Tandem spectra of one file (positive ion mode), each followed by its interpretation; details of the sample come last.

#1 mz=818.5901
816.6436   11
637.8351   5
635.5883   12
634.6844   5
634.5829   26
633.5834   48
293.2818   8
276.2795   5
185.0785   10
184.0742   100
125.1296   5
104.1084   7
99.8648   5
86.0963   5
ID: Lipid: PS 38:1 (C44H84NO10P, [M+H]+). Eluted at 799 s.
Annotated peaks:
- 633.5834 C41H77O4+

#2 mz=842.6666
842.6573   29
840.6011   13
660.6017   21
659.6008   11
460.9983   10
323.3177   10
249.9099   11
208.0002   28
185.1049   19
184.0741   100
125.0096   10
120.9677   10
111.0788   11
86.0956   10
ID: [M+H]+ of PC 40:2, C48H92NO8P (rule-based lipid annotation). Eluted at 515 s.
Annotated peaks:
- 842.6573 precursor
- 660.6017 C39H83NO4P+
- 208.0002 C5H7NO6P+
- 184.0741 C5H15NO4P+
- 120.9677 C2H2O4P+
- 86.0956 C5H12N+

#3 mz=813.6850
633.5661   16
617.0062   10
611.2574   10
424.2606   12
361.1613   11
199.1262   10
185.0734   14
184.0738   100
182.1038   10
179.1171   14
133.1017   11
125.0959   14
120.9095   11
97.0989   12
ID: Level 3: SM 42:2;O2 | C47H93N2O6P | [M+H]+. Eluted at 401 s.
Annotated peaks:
- 633.5661 C36H78N2O4P+
- 424.2606 C23H39NO4P+
- 184.0738 C5H15NO4P+
- 179.1171 C10H15N2O+
- 133.1017 C10H13+
- 125.0959 C8H13O+

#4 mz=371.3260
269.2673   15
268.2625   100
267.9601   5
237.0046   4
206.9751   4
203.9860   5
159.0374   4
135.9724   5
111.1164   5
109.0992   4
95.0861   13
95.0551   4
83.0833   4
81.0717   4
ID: The ion is C21H43N2O3+. Confidence 0.99. Eluted at 367 s.
Annotated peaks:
- 268.2625 C17H34NO+
- 111.1164 C8H15+
- 95.0861 C7H11+

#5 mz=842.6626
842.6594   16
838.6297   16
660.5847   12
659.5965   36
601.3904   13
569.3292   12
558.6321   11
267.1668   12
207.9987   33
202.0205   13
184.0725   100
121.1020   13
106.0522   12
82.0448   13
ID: [M+H]+ of PC 40:2, C48H92NO8P (rule-based lipid annotation). Only the total of carbons and double bonds is known. Eluted at 483 s.
Annotated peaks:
- 842.6594 precursor
- 659.5965 C43H79O4+
- 184.0725 C5H15NO4P+
- 121.1020 C9H13+

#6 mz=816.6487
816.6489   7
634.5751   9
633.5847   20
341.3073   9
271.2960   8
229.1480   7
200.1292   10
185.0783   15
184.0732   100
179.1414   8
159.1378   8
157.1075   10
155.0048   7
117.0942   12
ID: [M+H]+ of PC 38:1, C46H90NO8P (rule-based lipid annotation). Eluted at 614 s.
Annotated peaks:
- 816.6489 precursor
- 634.5751 C40H76NO4+
- 200.1292 C10H18NO3+
- 184.0732 C5H15NO4P+
- 159.1378 C9H19O2+

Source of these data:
Species: Mus musculus
Mass spectrometer: maXis
Study design: Metabolomes of organs from germ-free and specific pathogen free female mice were profiled to see how the microbiota shapes the chemistry of many body sites. Tissues were extracted with ethanol-water or methanol-water, with blanks and pooled mixes included.
Extract: ethanol-water (9:1)
Health: healthy
Genotype: specific pathogen free
Sex: female
Method: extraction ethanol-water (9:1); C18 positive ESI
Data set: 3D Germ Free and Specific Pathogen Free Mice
Keywords: mouse
